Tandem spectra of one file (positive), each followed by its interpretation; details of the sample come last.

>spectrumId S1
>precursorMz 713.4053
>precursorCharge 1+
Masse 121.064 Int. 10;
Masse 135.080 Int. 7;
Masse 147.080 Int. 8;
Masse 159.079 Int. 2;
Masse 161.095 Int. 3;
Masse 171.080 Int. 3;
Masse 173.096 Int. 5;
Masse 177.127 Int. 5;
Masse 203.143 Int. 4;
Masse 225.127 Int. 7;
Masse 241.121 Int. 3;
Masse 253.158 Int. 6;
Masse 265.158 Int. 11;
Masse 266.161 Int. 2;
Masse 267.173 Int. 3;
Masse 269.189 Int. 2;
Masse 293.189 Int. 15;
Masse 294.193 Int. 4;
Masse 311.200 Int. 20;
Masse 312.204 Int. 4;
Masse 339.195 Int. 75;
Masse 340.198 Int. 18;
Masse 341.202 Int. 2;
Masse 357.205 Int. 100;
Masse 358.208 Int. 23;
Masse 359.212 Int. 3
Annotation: Ion formula C44H57O8+; adduct and structure open. Likely class: Steroids and steroid derivatives. RT 4.1 min.
Annotated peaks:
- 357.205 C22H29O4+
- 339.195 C22H27O3+
- 311.200 C21H27O2+
- 293.189 C21H25O+
- 265.158 C19H21O+
- 253.158 C18H21O+
- 225.127 C16H17O+
- 203.143 C14H19O+
- 177.127 C12H17O+
- 173.096 C12H13O+
- 147.080 C10H11O+
- 135.080 C9H11O+
- 121.064 C8H9O+

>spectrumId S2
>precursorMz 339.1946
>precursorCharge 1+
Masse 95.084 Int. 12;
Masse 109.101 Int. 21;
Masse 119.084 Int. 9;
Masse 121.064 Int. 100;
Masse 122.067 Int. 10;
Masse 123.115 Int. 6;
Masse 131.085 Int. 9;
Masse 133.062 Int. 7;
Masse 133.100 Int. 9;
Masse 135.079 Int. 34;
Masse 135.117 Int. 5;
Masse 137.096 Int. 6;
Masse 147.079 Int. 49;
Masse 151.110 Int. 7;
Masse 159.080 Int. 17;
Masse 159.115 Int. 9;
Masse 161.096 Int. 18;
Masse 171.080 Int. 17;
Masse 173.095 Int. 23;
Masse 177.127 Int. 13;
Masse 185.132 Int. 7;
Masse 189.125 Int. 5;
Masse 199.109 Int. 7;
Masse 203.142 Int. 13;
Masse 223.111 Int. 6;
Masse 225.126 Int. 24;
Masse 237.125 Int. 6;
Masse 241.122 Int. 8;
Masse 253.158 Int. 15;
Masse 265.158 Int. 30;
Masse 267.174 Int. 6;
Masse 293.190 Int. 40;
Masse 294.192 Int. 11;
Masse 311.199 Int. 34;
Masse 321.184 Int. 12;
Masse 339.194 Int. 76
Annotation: Ion formula C22H27O3+; adduct and structure open. May be an in-source fragment of S1. RT 4.1 min.
Annotated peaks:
- 339.194 precursor
- 321.184 C22H25O2+ (loss of H2O)
- 311.199 C21H27O2+ (loss of CO)
- 293.190 C21H25O+ (loss of CH2O2)
- 267.174 C19H23O+ (loss of C3H4O2)
- 265.158 C19H21O+ (loss of C3H6O2)
- 253.158 C18H21O+ (loss of C4H6O2)
- 241.122 C16H17O2+ (loss of C6H10O)
- 225.126 C16H17O+
- 223.111 C16H15O+
- 203.142 C14H19O+
- 185.132 C14H17+
- 177.127 C12H17O+
- 173.095 C12H13O+
- 171.080 C12H11O+
- 161.096 C11H13O+
- 159.080 C11H11O+
- 147.079 C10H11O+
- 137.096 C9H13O+
- 135.117 C10H15+
- 135.079 C9H11O+
- 133.100 C10H13+
- 131.085 C10H11+
- 121.064 C8H9O+
- 119.084 C9H11+
- 109.101 C8H13+
- 95.084 C7H11+

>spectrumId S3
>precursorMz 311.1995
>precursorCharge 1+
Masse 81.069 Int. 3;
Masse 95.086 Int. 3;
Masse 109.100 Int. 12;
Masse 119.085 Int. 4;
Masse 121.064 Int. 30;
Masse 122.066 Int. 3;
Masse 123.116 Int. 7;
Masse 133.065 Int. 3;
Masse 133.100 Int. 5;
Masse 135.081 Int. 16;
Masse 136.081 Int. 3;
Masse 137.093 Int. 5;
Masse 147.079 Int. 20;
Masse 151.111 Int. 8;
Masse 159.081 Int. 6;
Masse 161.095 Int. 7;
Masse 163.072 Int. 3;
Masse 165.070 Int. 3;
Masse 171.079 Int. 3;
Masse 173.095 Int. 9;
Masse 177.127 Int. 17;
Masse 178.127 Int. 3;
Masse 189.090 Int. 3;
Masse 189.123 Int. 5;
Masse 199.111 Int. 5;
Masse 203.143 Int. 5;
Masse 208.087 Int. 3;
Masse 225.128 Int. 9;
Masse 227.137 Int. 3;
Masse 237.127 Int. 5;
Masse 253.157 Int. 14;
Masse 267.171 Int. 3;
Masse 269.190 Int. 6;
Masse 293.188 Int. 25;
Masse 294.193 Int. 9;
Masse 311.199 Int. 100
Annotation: Ion formula C21H27O2+; adduct and structure open. Possibly formed in the source. Possibly an in-source product of S1. RT 4.1 min.
Annotated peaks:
- 311.199 precursor
- 293.188 C21H25O+ (loss of H2O)
- 269.190 C19H25O+ (loss of C2H2O)
- 253.157 C18H21O+ (loss of C3H6O)
- 237.127 C17H17O+ (loss of C4H10O)
- 225.128 C16H17O+ (loss of C5H10O)
- 208.087 C15H12O+•
- 203.143 C14H19O+
- 199.111 C14H15O+
- 189.090 C12H13O2+
- 177.127 C12H17O+
- 173.095 C12H13O+
- 165.070 C13H9+
- 161.095 C11H13O+
- 159.081 C11H11O+
- 151.111 C10H15O+
- 135.081 C9H11O+
- 133.100 C10H13+
- 133.065 C9H9O+
- 123.116 C9H15+
- 121.064 C8H9O+
- 119.085 C9H11+
- 109.100 C8H13+
- 95.086 C7H11+
- 81.069 C6H9+

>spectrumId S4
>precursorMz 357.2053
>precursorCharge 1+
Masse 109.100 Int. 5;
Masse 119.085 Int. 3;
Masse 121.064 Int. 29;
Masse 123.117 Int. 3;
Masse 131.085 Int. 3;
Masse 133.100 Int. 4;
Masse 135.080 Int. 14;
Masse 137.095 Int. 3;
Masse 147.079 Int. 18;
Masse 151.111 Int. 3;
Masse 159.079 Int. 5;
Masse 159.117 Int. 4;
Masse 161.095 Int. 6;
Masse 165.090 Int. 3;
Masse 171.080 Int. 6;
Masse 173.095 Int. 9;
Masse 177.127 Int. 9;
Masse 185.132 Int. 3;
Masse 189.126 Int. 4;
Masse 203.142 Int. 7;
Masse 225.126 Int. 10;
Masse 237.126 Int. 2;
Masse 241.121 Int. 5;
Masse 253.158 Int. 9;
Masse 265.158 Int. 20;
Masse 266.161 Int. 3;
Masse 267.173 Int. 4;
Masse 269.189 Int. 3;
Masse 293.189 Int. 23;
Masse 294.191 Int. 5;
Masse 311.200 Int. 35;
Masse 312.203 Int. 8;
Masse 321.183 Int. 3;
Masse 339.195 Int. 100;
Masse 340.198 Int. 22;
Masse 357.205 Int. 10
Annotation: Ion formula C22H29O4+; adduct and structure open. Likely class: Steroids and steroid derivatives. RT 4.1 min.
Annotated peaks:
- 357.205 precursor
- 339.195 C22H27O3+ (loss of H2O)
- 311.200 C21H27O2+ (loss of CH2O2)
- 293.189 C21H25O+ (loss of CH2O2 + H2O)
- 265.158 C19H21O+ (loss of C3H8O3)
- 253.158 C18H21O+
- 241.121 C16H17O2+
- 225.126 C16H17O+
- 203.142 C14H19O+
- 189.126 C13H17O+
- 177.127 C12H17O+
- 173.095 C12H13O+
- 171.080 C12H11O+
- 161.095 C11H13O+
- 159.117 C12H15+
- 159.079 C11H11O+
- 147.079 C10H11O+
- 135.080 C9H11O+
- 121.064 C8H9O+
- 109.100 C8H13+

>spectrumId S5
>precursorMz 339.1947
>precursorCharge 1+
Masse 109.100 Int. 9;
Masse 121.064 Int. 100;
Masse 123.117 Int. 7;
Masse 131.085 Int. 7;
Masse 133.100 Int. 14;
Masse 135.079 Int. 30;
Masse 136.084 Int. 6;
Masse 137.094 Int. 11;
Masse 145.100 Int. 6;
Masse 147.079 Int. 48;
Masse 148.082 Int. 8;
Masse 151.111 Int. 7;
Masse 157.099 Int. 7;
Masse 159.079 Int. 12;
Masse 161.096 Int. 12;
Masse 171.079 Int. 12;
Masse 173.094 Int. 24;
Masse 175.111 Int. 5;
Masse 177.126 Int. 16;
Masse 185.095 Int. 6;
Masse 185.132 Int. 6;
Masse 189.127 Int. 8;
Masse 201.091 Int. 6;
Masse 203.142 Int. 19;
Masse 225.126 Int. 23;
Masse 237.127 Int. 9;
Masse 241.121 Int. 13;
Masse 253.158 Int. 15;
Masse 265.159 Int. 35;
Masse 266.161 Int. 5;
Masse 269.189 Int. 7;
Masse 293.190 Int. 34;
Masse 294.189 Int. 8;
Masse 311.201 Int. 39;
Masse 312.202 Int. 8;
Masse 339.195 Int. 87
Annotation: Ion formula C22H27O3+; adduct and structure open. Likely class: Steroids and steroid derivatives. RT 4.1 min.
Annotated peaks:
- 339.195 precursor
- 311.201 C21H27O2+ (loss of CO)
- 293.190 C21H25O+ (loss of CH2O2)
- 269.189 C19H25O+ (loss of C3H2O2)
- 265.159 C19H21O+ (loss of C3H6O2)
- 253.158 C18H21O+ (loss of C4H6O2)
- 241.121 C16H17O2+ (loss of C6H10O)
- 237.127 C17H17O+
- 225.126 C16H17O+
- 203.142 C14H19O+
- 201.091 C13H13O2+
- 189.127 C13H17O+
- 185.132 C14H17+
- 185.095 C13H13O+
- 177.126 C12H17O+
- 175.111 C12H15O+
- 171.079 C12H11O+
- 161.096 C11H13O+
- 151.111 C10H15O+
- 145.100 C11H13+
- 135.079 C9H11O+
- 133.100 C10H13+
- 131.085 C10H11+
- 123.117 C9H15+
- 121.064 C8H9O+
- 109.100 C8H13+

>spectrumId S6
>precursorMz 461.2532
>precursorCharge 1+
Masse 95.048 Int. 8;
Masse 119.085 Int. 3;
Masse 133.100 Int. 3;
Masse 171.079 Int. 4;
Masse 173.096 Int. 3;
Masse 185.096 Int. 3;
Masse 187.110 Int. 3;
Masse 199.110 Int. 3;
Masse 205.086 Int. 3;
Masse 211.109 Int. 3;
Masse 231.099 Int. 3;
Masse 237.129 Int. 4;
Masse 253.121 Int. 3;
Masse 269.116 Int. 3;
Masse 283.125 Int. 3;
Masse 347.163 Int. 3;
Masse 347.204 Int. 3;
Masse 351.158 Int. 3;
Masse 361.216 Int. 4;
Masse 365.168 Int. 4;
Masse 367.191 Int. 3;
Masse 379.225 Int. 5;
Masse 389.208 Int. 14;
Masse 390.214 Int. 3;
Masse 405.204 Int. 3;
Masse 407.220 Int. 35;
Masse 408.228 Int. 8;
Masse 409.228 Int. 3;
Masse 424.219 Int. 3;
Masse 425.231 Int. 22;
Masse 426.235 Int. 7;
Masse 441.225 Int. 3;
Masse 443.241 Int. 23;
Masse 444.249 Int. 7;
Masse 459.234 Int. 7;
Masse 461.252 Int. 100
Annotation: Ion C26H37O7+, likely [M+H]+ of C26H36O7; structure open. RT 4.2 min.
Annotated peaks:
- 461.252 precursor
- 444.249 C26H36O6+•
- 443.241 C26H35O6+ (loss of H2O)
- 425.231 C26H33O5+ (loss of 2 H2O)
- 408.228 C26H32O4+•
- 407.220 C26H31O4+ (loss of 3 H2O)
- 389.208 C26H29O3+ (loss of H8O4)
- 379.225 C25H31O3+ (loss of CH6O4)
- 367.191 C23H27O4+ (loss of C3H10O3)
- 361.216 C25H29O2+
- 347.204 C17H31O7+
- 347.163 C23H23O3+
- 269.116 C17H17O3+
- 253.121 C17H17O2+
- 205.086 C12H13O3+
- 199.110 C14H15O+
- 185.096 C13H13O+
- 173.096 C12H13O+
- 133.100 C10H13+
- 119.085 C9H11+

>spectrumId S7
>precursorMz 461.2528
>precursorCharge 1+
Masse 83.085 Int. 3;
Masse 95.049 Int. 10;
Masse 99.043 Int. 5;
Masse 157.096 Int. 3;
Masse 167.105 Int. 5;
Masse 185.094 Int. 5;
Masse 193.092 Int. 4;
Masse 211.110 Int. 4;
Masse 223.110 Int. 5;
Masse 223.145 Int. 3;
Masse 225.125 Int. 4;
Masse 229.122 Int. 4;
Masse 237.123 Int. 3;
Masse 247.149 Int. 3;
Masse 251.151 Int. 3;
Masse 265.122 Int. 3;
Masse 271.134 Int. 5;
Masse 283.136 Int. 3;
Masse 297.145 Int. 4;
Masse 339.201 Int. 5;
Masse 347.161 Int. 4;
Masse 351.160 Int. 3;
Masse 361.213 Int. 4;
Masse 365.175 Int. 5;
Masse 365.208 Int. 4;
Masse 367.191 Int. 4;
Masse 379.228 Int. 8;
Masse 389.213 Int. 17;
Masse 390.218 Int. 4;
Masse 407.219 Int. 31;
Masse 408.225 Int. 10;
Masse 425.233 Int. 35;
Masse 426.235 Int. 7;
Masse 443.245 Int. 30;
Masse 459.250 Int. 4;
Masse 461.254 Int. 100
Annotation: Ion C26H37O7+, likely [M+H]+ of C26H36O7; structure open. RT 4.2 min.
Annotated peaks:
- 425.233 C26H33O5+ (loss of 2 H2O)
- 407.219 C26H31O4+ (loss of 3 H2O)
- 389.213 C26H29O3+ (loss of H8O4)
- 379.228 C25H31O3+ (loss of CH6O4)
- 367.191 C23H27O4+ (loss of C3H10O3)
- 365.208 C24H29O3+ (loss of C2H8O4)
- 365.175 C23H25O4+ (loss of C3H12O3)
- 271.134 C17H19O3+
- 247.149 C19H19+
- 229.122 C15H17O2+
- 223.110 C16H15O+
- 211.110 C15H15O+
- 99.043 C5H7O2+
- 95.049 C6H7O+
- 83.085 C6H11+

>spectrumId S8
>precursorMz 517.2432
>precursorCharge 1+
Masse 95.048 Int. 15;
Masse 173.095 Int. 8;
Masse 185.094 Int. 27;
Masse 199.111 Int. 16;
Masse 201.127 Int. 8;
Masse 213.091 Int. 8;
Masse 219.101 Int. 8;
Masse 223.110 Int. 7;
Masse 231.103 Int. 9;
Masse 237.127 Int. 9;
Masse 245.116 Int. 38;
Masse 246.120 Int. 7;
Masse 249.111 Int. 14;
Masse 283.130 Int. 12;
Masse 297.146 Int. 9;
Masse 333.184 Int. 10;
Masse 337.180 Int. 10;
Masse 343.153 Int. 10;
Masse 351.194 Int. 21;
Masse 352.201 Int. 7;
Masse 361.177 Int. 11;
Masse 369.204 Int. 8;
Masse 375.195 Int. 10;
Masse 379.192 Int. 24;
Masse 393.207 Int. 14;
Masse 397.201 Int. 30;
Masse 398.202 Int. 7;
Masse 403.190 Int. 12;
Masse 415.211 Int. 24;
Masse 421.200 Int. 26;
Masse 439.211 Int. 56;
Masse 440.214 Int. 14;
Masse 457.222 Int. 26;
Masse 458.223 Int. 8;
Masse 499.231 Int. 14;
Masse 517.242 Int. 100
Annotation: Ion C28H37O9+, likely [M+H]+ of C28H36O9; structure open. RT 4.3 min.
Annotated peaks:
- 517.242 precursor
- 499.231 C28H35O8+ (loss of H2O)
- 457.222 C26H33O7+ (loss of C2H4O2)
- 439.211 C26H31O6+ (loss of C2H6O3)
- 421.200 C26H29O5+ (loss of C2H8O4)
- 415.211 C24H31O6+
- 403.190 C26H27O4+
- 397.201 C24H29O5+
- 393.207 C25H29O4+
- 375.195 C25H27O3+
- 369.204 C23H29O4+
- 352.201 C23H28O3+•
- 351.194 C23H27O3+
- 343.153 C20H23O5+
- 337.180 C22H25O3+
- 333.184 C23H25O2+
- 297.146 C19H21O3+
- 249.111 C14H17O4+
- 245.116 C15H17O3+
- 237.127 C17H17O+
- 223.110 C16H15O+
- 219.101 C13H15O3+
- 213.091 C14H13O2+
- 201.127 C14H17O+
- 199.111 C14H15O+
- 173.095 C12H13O+
- 95.048 C6H7O+

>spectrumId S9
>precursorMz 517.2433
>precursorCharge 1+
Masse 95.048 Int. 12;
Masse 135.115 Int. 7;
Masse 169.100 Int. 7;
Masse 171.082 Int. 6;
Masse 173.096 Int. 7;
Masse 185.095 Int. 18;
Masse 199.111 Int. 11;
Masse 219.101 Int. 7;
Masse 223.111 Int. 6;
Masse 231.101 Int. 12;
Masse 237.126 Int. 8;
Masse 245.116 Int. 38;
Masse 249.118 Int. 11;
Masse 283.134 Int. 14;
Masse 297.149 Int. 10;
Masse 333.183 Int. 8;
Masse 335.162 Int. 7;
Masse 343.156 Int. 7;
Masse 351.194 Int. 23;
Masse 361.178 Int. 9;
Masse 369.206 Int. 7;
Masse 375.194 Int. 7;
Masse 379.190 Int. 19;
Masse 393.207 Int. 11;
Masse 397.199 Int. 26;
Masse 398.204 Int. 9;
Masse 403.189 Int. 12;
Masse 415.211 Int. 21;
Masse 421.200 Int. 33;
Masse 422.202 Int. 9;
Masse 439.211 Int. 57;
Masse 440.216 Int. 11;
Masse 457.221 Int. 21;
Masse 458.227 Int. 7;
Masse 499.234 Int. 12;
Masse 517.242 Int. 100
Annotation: Ion C28H37O9+, likely [M+H]+ of C28H36O9; structure open. RT 4.3 min.
Annotated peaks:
- 517.242 precursor
- 499.234 C28H35O8+ (loss of H2O)
- 457.221 C26H33O7+ (loss of C2H4O2)
- 439.211 C26H31O6+ (loss of C2H6O3)
- 421.200 C26H29O5+ (loss of C2H8O4)
- 415.211 C24H31O6+
- 403.189 C26H27O4+
- 397.199 C24H29O5+
- 393.207 C25H29O4+
- 379.190 C24H27O4+
- 375.194 C25H27O3+
- 369.206 C23H29O4+
- 351.194 C23H27O3+
- 335.162 C22H23O3+
- 333.183 C23H25O2+
- 297.149 C19H21O3+
- 245.116 C15H17O3+
- 237.126 C17H17O+
- 231.101 C14H15O3+
- 223.111 C16H15O+
- 219.101 C13H15O3+
- 199.111 C14H15O+
- 185.095 C13H13O+
- 173.096 C12H13O+
- 169.100 C13H13+
- 95.048 C6H7O+

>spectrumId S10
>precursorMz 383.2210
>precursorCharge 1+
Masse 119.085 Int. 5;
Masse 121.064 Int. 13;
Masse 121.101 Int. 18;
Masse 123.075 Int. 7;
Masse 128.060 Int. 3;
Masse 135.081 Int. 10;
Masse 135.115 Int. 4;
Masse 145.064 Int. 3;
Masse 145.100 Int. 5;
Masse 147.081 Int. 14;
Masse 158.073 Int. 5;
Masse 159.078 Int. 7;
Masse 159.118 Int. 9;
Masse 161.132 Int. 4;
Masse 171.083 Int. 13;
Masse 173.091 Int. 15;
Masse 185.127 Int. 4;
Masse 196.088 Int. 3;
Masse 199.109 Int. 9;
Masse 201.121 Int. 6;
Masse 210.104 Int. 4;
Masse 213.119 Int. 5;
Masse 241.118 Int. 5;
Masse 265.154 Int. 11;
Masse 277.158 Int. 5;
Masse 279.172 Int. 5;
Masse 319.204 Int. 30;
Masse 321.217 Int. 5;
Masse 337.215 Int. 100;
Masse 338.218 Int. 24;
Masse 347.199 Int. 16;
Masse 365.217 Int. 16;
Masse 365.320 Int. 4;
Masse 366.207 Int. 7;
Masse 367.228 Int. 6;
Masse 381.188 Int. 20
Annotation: Ion formula C24H31O4+; adduct and structure open. RT 4.5 min.
Annotated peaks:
- 347.199 C24H27O2+ (loss of 2 H2O)
- 337.215 C23H29O2+ (loss of CH2O2)
- 319.204 C23H27O+ (loss of CH2O2 + H2O)
- 277.158 C20H21O+
- 159.118 C12H15+
- 147.081 C10H11O+
- 135.081 C9H11O+
- 121.101 C9H13+
- 121.064 C8H9O+
- 119.085 C9H11+

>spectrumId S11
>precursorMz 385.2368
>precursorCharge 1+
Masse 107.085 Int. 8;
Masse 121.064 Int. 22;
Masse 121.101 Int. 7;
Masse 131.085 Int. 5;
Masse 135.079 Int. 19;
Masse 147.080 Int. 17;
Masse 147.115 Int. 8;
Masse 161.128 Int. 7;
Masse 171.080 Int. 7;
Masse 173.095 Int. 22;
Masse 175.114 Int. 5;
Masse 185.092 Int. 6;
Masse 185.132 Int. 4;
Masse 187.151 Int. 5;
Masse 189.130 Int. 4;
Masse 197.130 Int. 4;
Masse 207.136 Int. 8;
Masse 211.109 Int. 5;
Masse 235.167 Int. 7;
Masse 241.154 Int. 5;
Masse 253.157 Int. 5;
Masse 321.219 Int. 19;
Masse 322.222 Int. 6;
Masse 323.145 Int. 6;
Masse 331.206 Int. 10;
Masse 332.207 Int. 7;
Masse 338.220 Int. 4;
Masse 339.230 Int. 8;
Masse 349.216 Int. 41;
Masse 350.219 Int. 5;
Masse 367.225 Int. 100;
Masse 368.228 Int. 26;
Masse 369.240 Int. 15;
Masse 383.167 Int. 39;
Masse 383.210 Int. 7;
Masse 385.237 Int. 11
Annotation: Ion C24H33O4+, likely [M+H]+ of C24H32O4; structure open. RT 4.6 min.
Annotated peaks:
- 385.237 precursor
- 367.225 C24H31O3+ (loss of H2O)
- 349.216 C24H29O2+ (loss of 2 H2O)
- 339.230 C23H31O2+ (loss of CH2O2)
- 331.206 C24H27O+ (loss of 3 H2O)
- 321.219 C23H29O+ (loss of CH2O2 + H2O)
- 253.157 C18H21O+
- 207.136 C13H19O2+
- 185.132 C14H17+
- 173.095 C12H13O+
- 171.080 C12H11O+
- 147.080 C10H11O+
- 135.079 C9H11O+
- 131.085 C10H11+
- 121.101 C9H13+
- 121.064 C8H9O+
- 107.085 C8H11+
Structure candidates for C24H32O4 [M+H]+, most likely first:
- CC(CCC(=O)O)C1CCC2C3CCC4=CC(=O)C=CC4(C)C3CC(=O)C12C, p=0.29
- CC12C=CC(=O)C=C1CCC1C2CCC2(C)C1C1CCC1C2(O)CCC(=O)O, p=0.07
- other, p=0.64

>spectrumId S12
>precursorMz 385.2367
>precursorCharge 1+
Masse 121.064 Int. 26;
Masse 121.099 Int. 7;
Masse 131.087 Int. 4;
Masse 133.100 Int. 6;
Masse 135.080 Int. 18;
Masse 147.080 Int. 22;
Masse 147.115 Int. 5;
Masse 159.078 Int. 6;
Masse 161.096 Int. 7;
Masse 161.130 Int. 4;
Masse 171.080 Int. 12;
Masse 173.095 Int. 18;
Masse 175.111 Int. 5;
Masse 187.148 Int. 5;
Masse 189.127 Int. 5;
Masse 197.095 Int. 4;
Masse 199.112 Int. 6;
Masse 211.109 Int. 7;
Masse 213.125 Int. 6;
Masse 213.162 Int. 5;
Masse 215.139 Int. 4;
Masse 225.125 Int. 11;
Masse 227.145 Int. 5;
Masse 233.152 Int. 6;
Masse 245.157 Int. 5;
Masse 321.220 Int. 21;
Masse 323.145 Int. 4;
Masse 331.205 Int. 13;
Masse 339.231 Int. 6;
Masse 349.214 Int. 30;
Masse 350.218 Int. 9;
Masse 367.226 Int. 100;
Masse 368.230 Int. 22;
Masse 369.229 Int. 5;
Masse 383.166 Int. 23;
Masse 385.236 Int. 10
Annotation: Ion formula C24H33O4+; adduct and structure open. RT 4.6 min.
Annotated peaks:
- 385.236 precursor
- 367.226 C24H31O3+ (loss of H2O)
- 349.214 C24H29O2+ (loss of 2 H2O)
- 339.231 C23H31O2+ (loss of CH2O2)
- 331.205 C24H27O+ (loss of 3 H2O)
- 321.220 C23H29O+ (loss of CH2O2 + H2O)
- 233.152 C15H21O2+
- 199.112 C14H15O+
- 197.095 C14H13O+
- 189.127 C13H17O+
- 187.148 C14H19+
- 175.111 C12H15O+
- 173.095 C12H13O+
- 171.080 C12H11O+
- 161.096 C11H13O+
- 147.080 C10H11O+
- 135.080 C9H11O+
- 133.100 C10H13+
- 121.064 C8H9O+

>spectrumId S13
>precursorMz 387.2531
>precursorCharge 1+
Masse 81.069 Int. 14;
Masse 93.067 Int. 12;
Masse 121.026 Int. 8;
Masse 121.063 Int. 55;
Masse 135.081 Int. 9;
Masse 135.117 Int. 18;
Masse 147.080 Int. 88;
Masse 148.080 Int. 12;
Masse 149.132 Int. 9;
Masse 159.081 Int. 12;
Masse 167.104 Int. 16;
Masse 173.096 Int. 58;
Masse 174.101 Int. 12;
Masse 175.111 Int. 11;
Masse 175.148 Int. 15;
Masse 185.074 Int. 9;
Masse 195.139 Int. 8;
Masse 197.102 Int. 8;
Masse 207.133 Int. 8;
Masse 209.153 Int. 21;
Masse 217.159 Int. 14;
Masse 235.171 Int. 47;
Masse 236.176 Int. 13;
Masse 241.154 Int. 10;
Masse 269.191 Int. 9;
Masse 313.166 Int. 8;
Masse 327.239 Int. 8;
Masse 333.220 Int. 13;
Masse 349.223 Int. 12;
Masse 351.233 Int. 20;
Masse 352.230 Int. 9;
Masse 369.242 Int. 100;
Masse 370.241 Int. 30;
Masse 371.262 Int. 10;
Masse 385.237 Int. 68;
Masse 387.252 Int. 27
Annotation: Ion C24H35O4+, likely [M+H]+ of C24H34O4; structure open. Likely class: Steroids and steroid derivatives. RT 4.7 min.
Annotated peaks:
- 387.252 precursor
- 369.242 C24H33O3+ (loss of H2O)
- 351.233 C24H31O2+ (loss of 2 H2O)
- 333.220 C24H29O+ (loss of 3 H2O)
- 269.191 C19H25O+
- 217.159 C15H21O+
- 209.153 C13H21O2+
- 195.139 C12H19O2+
- 175.148 C13H19+
- 175.111 C12H15O+
- 173.096 C12H13O+
- 149.132 C11H17+
- 147.080 C10H11O+
- 135.117 C10H15+
- 135.081 C9H11O+
- 81.069 C6H9+
Structure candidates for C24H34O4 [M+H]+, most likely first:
- CC12C=CC(=O)C=C1CCC1C2CCC2(C)C(C(CO)CCC(=O)O)CCC12, p=0.09
- 12alpha-Hydroxy-3-oxochola-1,4-dien-24-oic Acid, CC(CCC(=O)O)C1CCC2C3CCC4=CC(=O)C=CC4(C)C3CC(O)C12C, p=0.04
- other, p=0.87

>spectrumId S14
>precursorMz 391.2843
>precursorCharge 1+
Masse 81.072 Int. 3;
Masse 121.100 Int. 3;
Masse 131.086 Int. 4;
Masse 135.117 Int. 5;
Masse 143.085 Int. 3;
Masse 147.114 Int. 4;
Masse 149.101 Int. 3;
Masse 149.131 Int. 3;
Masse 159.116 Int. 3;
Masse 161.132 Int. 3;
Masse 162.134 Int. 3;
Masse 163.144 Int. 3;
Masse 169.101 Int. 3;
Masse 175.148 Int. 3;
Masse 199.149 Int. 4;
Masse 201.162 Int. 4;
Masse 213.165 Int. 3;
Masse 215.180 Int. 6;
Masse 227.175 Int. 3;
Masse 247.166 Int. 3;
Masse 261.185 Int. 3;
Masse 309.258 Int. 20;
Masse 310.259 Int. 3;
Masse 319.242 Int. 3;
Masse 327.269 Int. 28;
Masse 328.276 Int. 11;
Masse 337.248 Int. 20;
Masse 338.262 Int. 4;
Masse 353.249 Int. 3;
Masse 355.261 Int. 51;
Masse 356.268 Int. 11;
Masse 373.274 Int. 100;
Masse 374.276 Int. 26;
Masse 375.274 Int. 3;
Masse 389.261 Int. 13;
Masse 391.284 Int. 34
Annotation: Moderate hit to 12-Ketolithocholic acid, C12CCC3CC(O)CCC3(C)C1CC(=O)C1(C)C(C(C)CCC(=O)O)CCC21; C24H38O4 as [M+H]+. The formula is firmer than the structure. Alternative with the same formula: 3a,7k-chenodeoxy-cholic-acid (CC(CCC(=O)O)C1CCC2C3C(=O)CC4CC(O)CCC4(C)C3CCC12C). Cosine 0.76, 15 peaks. RT 4.9 min.
Annotated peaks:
- 391.284 precursor
- 373.274 C24H37O3+ (loss of H2O)
- 355.261 C24H35O2+ (loss of 2 H2O)
- 328.276 C23H36O+•
- 327.269 C23H35O+ (loss of CH2O2 + H2O)
- 319.242 C24H31+ (loss of H8O4)
- 309.258 C23H33+ (loss of CH6O4)
- 261.185 C17H25O2+
- 215.180 C16H23+
- 199.149 C15H19+
- 161.132 C12H17+
- 149.131 C11H17+

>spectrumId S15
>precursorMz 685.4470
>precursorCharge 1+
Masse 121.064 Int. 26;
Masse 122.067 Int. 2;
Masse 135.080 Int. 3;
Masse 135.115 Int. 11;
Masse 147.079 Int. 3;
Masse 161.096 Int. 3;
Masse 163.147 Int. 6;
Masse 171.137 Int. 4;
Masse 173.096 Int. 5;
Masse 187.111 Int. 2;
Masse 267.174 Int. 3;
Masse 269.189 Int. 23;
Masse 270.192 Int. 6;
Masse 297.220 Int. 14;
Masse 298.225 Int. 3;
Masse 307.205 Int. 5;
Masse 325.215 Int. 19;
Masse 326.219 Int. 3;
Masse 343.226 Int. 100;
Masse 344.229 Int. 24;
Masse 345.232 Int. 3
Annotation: Ion formula C44H61O6+; adduct and structure open. Likely class: Steroids and steroid derivatives. RT 5.0 min.
Annotated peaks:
- 343.226 C22H31O3+
- 325.215 C22H29O2+
- 307.205 C22H27O+
- 297.220 C21H29O+
- 269.189 C19H25O+
- 173.096 C12H13O+
- 163.147 C12H19+
- 121.064 C8H9O+

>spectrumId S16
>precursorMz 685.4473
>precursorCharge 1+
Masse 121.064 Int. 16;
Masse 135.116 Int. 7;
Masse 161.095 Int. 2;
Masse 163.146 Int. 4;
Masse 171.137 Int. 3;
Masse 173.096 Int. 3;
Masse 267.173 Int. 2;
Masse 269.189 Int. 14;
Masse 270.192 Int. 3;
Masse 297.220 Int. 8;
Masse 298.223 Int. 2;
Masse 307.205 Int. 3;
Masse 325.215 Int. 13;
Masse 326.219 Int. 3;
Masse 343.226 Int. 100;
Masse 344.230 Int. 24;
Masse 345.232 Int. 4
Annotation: Ion formula C44H61O6+; adduct and structure open. Likely class: Steroids and steroid derivatives. RT 5.0 min.
Annotated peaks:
- 343.226 C22H31O3+
- 325.215 C22H29O2+
- 297.220 C21H29O+
- 269.189 C19H25O+
- 135.116 C10H15+
- 121.064 C8H9O+

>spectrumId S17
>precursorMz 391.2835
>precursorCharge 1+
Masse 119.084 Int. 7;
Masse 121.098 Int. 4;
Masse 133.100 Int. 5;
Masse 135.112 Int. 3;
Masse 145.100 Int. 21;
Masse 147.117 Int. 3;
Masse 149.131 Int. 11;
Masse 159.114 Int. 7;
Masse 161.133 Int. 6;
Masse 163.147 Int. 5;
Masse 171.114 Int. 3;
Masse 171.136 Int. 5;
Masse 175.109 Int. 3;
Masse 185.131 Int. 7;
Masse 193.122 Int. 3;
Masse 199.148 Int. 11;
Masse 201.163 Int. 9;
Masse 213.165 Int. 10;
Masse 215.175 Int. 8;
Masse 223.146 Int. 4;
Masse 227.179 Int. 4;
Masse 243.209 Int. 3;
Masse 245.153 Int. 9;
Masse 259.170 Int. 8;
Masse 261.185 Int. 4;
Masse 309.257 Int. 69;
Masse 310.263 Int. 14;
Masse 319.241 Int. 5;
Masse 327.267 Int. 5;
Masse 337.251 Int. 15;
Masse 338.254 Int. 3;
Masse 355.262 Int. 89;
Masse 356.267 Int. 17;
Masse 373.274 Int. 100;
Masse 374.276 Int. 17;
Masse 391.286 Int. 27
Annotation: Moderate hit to 12-Ketolithocholic acid, CC(CCC(=O)O)C1CCC2C3CCC4CC(O)CCC4(C)C3CC(=O)C12C; C24H38O4 as [M+H]+. The formula is firmer than the structure. Class: Lipids and lipid-like molecules / Steroids and steroid derivatives. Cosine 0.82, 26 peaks. RT 5.0 min.
Annotated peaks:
- 391.286 precursor
- 373.274 C24H37O3+ (loss of H2O)
- 355.262 C24H35O2+ (loss of 2 H2O)
- 337.251 C24H33O+ (loss of 3 H2O)
- 327.267 C23H35O+ (loss of CH2O2 + H2O)
- 319.241 C24H31+ (loss of H8O4)
- 309.257 C23H33+ (loss of CH6O4)
- 261.185 C17H25O2+
- 259.170 C17H23O2+
- 245.153 C16H21O2+
- 227.179 C17H23+
- 201.163 C15H21+
- 199.148 C15H19+
- 193.122 C12H17O2+
- 161.133 C12H17+
- 149.131 C11H17+
- 147.117 C11H15+
- 145.100 C11H13+
- 133.100 C10H13+

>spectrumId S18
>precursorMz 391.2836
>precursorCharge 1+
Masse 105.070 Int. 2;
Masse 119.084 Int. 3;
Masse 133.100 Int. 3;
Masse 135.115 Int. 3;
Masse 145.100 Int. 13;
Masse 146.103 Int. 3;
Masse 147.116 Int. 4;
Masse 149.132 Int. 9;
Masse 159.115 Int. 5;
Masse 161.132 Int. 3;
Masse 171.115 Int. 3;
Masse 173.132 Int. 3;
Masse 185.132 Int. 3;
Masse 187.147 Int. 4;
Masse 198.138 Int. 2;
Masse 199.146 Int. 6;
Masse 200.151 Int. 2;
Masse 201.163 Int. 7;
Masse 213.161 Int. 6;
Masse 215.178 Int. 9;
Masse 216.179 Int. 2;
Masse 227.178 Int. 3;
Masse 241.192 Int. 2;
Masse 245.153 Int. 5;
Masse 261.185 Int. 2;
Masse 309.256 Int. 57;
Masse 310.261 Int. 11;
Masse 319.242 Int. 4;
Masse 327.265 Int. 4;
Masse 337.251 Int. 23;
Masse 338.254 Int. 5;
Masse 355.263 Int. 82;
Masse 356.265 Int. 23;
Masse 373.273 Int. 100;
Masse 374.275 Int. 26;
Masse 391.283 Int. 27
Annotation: Tentative: 12-Ketolithocholic acid (C24H38O4, [M+H]+), C1CC2CC(O)CCC2(C)C2CC(=O)C3(C)C(C(C)CCC(=O)O)CCC3C12, or a close isomer. Class: Lipids and lipid-like molecules / Steroids and steroid derivatives. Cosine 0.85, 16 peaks. RT 5.1 min.
Annotated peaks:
- 391.283 precursor
- 373.273 C24H37O3+ (loss of H2O)
- 355.263 C24H35O2+ (loss of 2 H2O)
- 337.251 C24H33O+ (loss of 3 H2O)
- 319.242 C24H31+ (loss of H8O4)
- 309.256 C23H33+ (loss of CH6O4)
- 261.185 C17H25O2+
- 245.153 C16H21O2+
- 227.178 C17H23+
- 215.178 C16H23+
- 201.163 C15H21+
- 161.132 C12H17+
- 149.132 C11H17+

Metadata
Organism: Homo sapiens
Instrument: maXis impact HD
Material: stool (fecal swab)
Extract: 90% ethanol-water
Method: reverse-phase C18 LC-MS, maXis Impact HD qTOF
Project: American Gut Phase 1 - Metabolomics
MassIVE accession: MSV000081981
